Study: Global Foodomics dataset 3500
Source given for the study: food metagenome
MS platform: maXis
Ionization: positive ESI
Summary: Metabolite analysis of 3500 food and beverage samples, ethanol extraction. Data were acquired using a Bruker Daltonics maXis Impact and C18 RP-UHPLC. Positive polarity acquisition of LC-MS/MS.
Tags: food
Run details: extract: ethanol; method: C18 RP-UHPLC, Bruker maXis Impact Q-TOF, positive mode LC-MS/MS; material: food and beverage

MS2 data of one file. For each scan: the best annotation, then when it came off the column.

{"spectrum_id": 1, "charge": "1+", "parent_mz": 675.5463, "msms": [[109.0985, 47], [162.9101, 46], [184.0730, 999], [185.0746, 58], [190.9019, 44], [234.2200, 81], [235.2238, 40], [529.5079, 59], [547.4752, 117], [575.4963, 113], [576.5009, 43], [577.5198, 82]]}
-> Level 3: SM 32:1;O2 | C37H75N2O6P | [M+H]+. Only the total of carbons and double bonds is known. RT 606 s.
Annotated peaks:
  184.0730 = C5H15NO4P+

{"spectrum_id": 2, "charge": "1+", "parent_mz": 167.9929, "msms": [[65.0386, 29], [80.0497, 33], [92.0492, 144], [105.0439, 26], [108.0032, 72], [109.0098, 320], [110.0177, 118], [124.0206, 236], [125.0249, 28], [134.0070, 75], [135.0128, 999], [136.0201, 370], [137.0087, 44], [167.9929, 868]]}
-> [M+H]+ of 2-Mercaptobenzothiazole (C7H5NS2); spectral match. S=c1[nH]c2ccccc2s1. Compound class: Organoheterocyclic compounds / Benzothiazoles. RT 267 s.
Annotated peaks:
  167.9929 = precursor
  135.0128 = C7H5NS+•
  124.0206 = C6H6NS+ (CS lost)
  110.0177 = C6H6S+•
  109.0098 = C6H5S+ (CHNS lost)
  92.0492 = C6H6N+ (CS2 lost)
  65.0386 = C5H5+

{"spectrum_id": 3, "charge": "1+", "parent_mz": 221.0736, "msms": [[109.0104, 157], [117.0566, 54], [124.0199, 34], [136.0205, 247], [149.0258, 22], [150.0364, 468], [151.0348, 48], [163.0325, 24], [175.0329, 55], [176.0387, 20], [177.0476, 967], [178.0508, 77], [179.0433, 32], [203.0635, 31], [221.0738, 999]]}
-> 2-(4-Morpholinyl)benzothiazole, C11H12N2OS, [M+H]+, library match (level 2). SMILES s1c(N2CCOCC2)nc2ccccc12. RT 283 s.
Annotated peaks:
  221.0738 = precursor
  203.0635 = C11H11N2S+ (H2O lost)
  177.0476 = C9H9N2S+ (C2H4O lost)
  175.0329 = C9H7N2S+ (C2H6O lost)
  163.0325 = C8H7N2S+ (C3H6O lost)
  150.0364 = C8H8NS+ (C3H5NO lost)

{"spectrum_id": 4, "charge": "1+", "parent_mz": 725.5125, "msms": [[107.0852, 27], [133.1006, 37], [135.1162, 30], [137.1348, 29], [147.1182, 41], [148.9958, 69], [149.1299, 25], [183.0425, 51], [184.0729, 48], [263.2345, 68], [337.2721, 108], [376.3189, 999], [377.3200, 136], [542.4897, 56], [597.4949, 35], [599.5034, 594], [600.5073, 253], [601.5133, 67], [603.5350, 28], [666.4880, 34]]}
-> [M+H]+ of C41H73O8P: CCCCCC=CCC=CCCCCCCCC(=O)OCC(COP(=O)(O)OCC)OC(=O)CCCCCCCC=CCC=CCCCCC, or an isomer much like it. Class: Glycerophospholipids. RT 578 s.
Chance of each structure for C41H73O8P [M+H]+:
  CCCCCC=CCC=CCCCCCCCC(=O)OCC(COP(=O)(O)OCC)OC(=O)CCCCCCCC=CCC=CCCCCC (18%)
  CCC=CCC=CCC=CCCCCCC(=O)OC(COC(=O)CCCCCCCCCC=CCCCCCCCC)COP(=O)(O)OCC (10%)
  CCCC=CCC=CCCCCCCCC(=O)OCC(COP(=O)(O)OCC)OC(=O)CCCCCCCCCC=CCC=CCCCCC (6%)
  CCCCC=CCCCCCCCC(=O)OCC(COP(=O)(O)OCC)OC(=O)CCCCCCCCC=CCC=CCC=CCCCCC (5%)
  CCCCC=CCC=CCCCCCCCC(=O)OCC(COP(=O)(O)OCC)OC(=O)CCCCCCCC=CCC=CCCCCCC (5%)
  none of these (56%)
Annotated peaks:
  599.5034 = C39H67O4+
  337.2721 = C21H37O3+
  183.0425 = C5H12O5P+

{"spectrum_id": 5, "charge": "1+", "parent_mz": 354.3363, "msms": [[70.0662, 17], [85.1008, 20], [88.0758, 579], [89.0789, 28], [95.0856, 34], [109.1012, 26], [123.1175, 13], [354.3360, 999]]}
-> Ion C22H44NO2+, likely [M+H]+ of C22H43NO2; structure open. RT 577 s.
Chance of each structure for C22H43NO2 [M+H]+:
  1-morpholin-4-yloctadecan-1-one, CCCCCCCCCCCCCCCCCC(=O)N1CCOCC1 (27%)
  none of these (73%)
Annotated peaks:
  354.3360 = precursor
  109.1012 = C8H13+
  95.0856 = C7H11+
  88.0758 = C4H10NO+

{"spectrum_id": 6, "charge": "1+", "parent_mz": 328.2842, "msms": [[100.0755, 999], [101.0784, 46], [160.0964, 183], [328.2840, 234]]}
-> Ion C19H38NO3+, likely [M+H]+ of C19H37NO3; structure open. RT 397 s.
Chance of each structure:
  dodecyl 3-morpholin-4-ylpropanoate, CCCCCCCCCCCCOC(=O)CCN1CCOCC1 as [M+H]+ (42%)
  dodecyl 2-(4-methylmorpholin-4-ium-4-yl)acetate, CCCCCCCCCCCCOC(=O)C[N+]1(C)CCOCC1 as [M]+ (3%)
  none of these (55%)
Annotated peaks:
  328.2840 = precursor
  160.0964 = C7H14NO3+
  100.0755 = C5H10NO+

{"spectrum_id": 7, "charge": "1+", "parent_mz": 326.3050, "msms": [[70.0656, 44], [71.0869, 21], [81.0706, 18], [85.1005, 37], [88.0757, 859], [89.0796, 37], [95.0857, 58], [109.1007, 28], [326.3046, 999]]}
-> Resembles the [M+H]+ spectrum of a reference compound (CCCCCCCCCCCCCCCC(=O)NCC(C)O, m/z 314.3054); the precursor differs by +C. 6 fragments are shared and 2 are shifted. Ion C20H40NO2+, neutral C20H39NO2. Treat the relationship as a lead only. RT 538 s.
Annotated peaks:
  326.3046 = precursor
  109.1007 = C8H13+
  95.0857 = C7H11+
  88.0757 = C4H10NO+
  85.1005 = C6H13+
  81.0706 = C6H9+
